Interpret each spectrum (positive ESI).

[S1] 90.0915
42.035 | 62 <C2H4N+ (loss of C2H8O)>; 44.050 | 999 <C2H6N+ (loss of C2H6O)>; 45.033 | 139 <C2H5O+ (loss of C2H7N)>; 46.064 | 118 <C2H8N+ (loss of C2H4O)>; 62.981 | 135; 70.063 | 50; 71.930 | 139; 72.082 | 127 <C4H10N+ (loss of H2O)>; 72.936 | 613
ID: Ion C4H12NO+, likely [M+H]+ of C4H11NO; structure open. Class: Organonitrogen compounds. (p = 0.99).
Ranked candidates for C4H11NO [M+H]+: 2-(ethylamino)ethanol, CCNCCO 0.34; Dimethylethanolamine, CN(C)CCO 0.19; something else 0.47

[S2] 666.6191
71.085 | 48 <C5H11+>; 125.134 | 51; 135.117 | 80 <C10H15+>; 147.116 | 48 <C11H15+>; 161.131 | 110; 189.162 | 84 <C14H21+>; 219.208 | 82; 243.209 | 107 <C18H27+>; 247.237 | 45; 259.236 | 56; 369.349 | 999 <C27H45+>; 370.353 | 70
ID: [M+NH4]+ of CE 18:2, C45H76O2 (rule-based lipid annotation).

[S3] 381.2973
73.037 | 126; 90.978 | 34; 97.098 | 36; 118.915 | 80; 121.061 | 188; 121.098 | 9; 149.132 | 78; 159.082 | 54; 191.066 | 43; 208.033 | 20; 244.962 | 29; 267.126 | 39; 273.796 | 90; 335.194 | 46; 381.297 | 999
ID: No confident match or formula.

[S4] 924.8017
81.072 | 84; 99.078 | 88; 121.100 | 90 <C9H13+>; 271.241 | 156 <C20H31+>; 287.235 | 101 <C20H31O+>; 301.245 | 75; 315.273 | 77; 337.267 | 112; 365.309 | 87 <C26H39N+•>; 575.493 | 181 <C36H65NO4+•>; 601.515 | 565 <C39H69O4+>; 625.515 | 827 <C41H69O4+>; 626.514 | 85 <C40H68NO4+>; 627.536 | 708 <C41H71O4+>; 629.555 | 108; 907.776 | 198 <C59H103O6+ (loss of NH3)>; 908.769 | 130 <C58H102NO6+ (loss of CH4)>; 924.800 | 999 <precursor>
ID: Ion formula C59H106NO6+; adduct and structure open. Class: Glycerolipids. (p = 0.99).

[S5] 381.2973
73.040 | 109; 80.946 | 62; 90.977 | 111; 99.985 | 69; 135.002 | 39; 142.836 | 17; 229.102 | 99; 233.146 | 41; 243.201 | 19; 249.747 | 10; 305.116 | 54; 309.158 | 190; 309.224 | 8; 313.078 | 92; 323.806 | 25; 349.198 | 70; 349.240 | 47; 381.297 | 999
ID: Unknown.

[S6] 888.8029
57.069 | 146 <C4H9+>; 226.949 | 124; 273.098 | 121; 339.287 | 81 <C21H39O3+>; 561.490 | 67 <C36H65O4+>; 575.495 | 183; 589.516 | 999 <C38H69O4+>; 590.515 | 213 <C37H68NO4+>; 591.538 | 760 <C38H71O4+>; 591.773 | 60; 592.537 | 221; 601.516 | 679 <C39H69O4+>; 602.515 | 194 <C38H68NO4+>; 603.534 | 152 <C39H71O4+>; 615.532 | 191 <C40H71O4+>; 616.526 | 73 <C39H70NO4+>; 822.950 | 86; 888.802 | 851 <precursor>
ID: Ion formula C56H106NO6+; adduct and structure open. Class: Glycerolipids. (p = 1.00).

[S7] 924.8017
109.101 | 105 <C8H13+>; 241.189 | 108; 263.237 | 90 <C18H31O+>; 265.249 | 143; 276.238 | 98; 289.253 | 173 <C20H33O+>; 460.158 | 110; 599.494 | 227 <C38H65NO4+•>; 601.516 | 323 <C39H69O4+>; 602.529 | 111 <C39H70O4+•>; 625.513 | 890 <C41H69O4+>; 626.520 | 103; 627.529 | 739 <C41H71O4+>; 628.525 | 105 <C40H70NO4+>; 720.799 | 89; 907.772 | 503 <C59H103O6+ (loss of NH3)>; 908.769 | 134 <C58H102NO6+ (loss of CH4)>; 924.799 | 999 <precursor>
ID: Ion formula C59H106NO6+; adduct and structure open. Class: Glycerolipids. (p = 0.99).

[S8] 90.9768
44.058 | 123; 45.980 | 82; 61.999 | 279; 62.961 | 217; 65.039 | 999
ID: Unassigned.

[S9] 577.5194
43.054 | 56 <C3H7+>; 46.065 | 54; 57.070 | 253 <C4H9+>; 69.070 | 87 <C5H9+>; 71.085 | 100 <C5H11+>; 81.069 | 56 <C6H9+>; 83.085 | 118 <C6H11+>; 85.101 | 38 <C6H13+>; 95.085 | 244 <C7H11+>; 97.101 | 112 <C7H13+>; 98.106 | 37; 100.082 | 37; 109.102 | 40 <C8H13+>; 111.118 | 39 <C8H15+>; 149.130 | 36; 239.238 | 56 <C16H31O+>; 247.239 | 95; 577.517 | 999 <precursor>
ID: Ion C37H69O4+, likely [M+H-H2O]+ of C37H70O5; structure open. Class: Glycerolipids. (p = 0.95).

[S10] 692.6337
57.068 | 53; 71.085 | 111 <C5H11+>; 73.028 | 50 <C3H5O2+>; 109.102 | 69 <C8H13+>; 121.101 | 41 <C9H13+>; 135.117 | 55 <C10H15+>; 137.132 | 56 <C10H17+>; 161.130 | 91; 177.162 | 44 <C13H21+>; 201.166 | 59; 226.950 | 52; 352.895 | 48; 369.351 | 999 <C27H45+>; 370.353 | 181
ID: Level 3: CE 20:3 | C47H78O2 | [M+NH4]+.

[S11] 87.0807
43.019 | 590 <C2H3O+ (loss of C3H8)>; 44.017 | 204; 44.050 | 118; 45.033 | 293 <C2H5O+ (loss of C3H6)>; 53.040 | 163; 55.054 | 999 <C4H7+ (loss of CH4O)>; 56.944 | 113; 60.082 | 129; 69.934 | 348; 72.057 | 59
ID: Ion C5H11O+, likely [M+H]+ of C5H10O; structure open. Class: Organooxygen compounds. (p = 0.97).
Ranked candidates for C5H10O [M+H]+: 2-Pentanone, CCCC(C)=O 0.09; PRENOL, CC(C)=CCO 0.05; 2-penten-1-ol, CCC=CCO 0.04; something else 0.82

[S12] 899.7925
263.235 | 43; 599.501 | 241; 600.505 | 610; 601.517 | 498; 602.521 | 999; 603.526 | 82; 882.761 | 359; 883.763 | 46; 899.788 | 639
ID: Unknown.

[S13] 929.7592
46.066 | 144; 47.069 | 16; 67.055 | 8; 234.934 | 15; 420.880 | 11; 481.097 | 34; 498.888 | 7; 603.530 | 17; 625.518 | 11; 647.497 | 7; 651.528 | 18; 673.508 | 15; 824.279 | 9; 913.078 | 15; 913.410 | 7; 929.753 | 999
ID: No annotation.

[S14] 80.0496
43.953 | 142; 51.022 | 156 <C4H3+ (loss of CH3N)>; 53.038 | 509 <C4H5+ (loss of HCN)>; 78.034 | 83; 80.050 | 999 <precursor>
ID: Ion formula C5H6N+; adduct and structure open. (p = 1.00).

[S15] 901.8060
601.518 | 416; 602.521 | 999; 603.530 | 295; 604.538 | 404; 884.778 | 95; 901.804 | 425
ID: Unassigned.

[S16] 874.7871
81.070 | 64 <C6H9+>; 263.235 | 82 <C18H31O+>; 265.249 | 47; 271.242 | 65 <C20H31+>; 289.252 | 68 <C20H33O+>; 313.271 | 60 <C19H37O3+>; 337.268 | 42; 551.505 | 166 <C35H67O4+>; 573.486 | 101 <C37H65O4+>; 575.501 | 792 <C37H67O4+>; 576.509 | 120 <C37H68O4+•>; 577.518 | 775 <C37H69O4+>; 578.517 | 222 <C36H68NO4+>; 601.516 | 999 <C39H69O4+>; 602.525 | 116 <C39H70O4+•>; 603.538 | 60 <C39H71O4+>; 857.766 | 103; 874.786 | 381 <precursor>
ID: Ion formula C55H104NO6+; adduct and structure open. (p = 1.00).

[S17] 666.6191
125.130 | 44; 149.130 | 52; 161.130 | 79; 175.146 | 101; 217.192 | 46; 219.205 | 58; 369.350 | 999 <C27H45+>; 370.353 | 109
ID: Lipid: CE 18:2 (C45H76O2, [M+NH4]+).

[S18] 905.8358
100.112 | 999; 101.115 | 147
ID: Not annotated.

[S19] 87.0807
45.032 | 106; 53.037 | 74 <C4H5+ (loss of CH6O)>; 55.054 | 999 <C4H7+ (loss of CH4O)>; 57.034 | 239 <C3H5O+ (loss of C2H6)>; 58.932 | 48; 70.942 | 251; 72.044 | 220
ID: Ion C5H11O+, likely [M+H]+ of C5H10O; structure open. Class: Organooxygen compounds. (p = 0.98).
Ranked candidates for C5H10O [M+H]+: 3-Pentanone, CCC(=O)CC 0.28; 2-methylbutanal, CCC(C)C=O 0.05; Isovaleraldehyde, CC(C)CC=O 0.05; 2-Pentanone, CCCC(C)=O 0.04; something else 0.58

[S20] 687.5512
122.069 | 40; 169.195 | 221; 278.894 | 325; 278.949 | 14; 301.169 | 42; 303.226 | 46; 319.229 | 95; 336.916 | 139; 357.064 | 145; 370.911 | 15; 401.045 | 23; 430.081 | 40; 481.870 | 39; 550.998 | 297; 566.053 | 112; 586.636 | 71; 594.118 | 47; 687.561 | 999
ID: No confident match or formula.

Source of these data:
Organism or sample type: Homo sapiens
Instrument: 6545 Q-TOF LC/MS
Study: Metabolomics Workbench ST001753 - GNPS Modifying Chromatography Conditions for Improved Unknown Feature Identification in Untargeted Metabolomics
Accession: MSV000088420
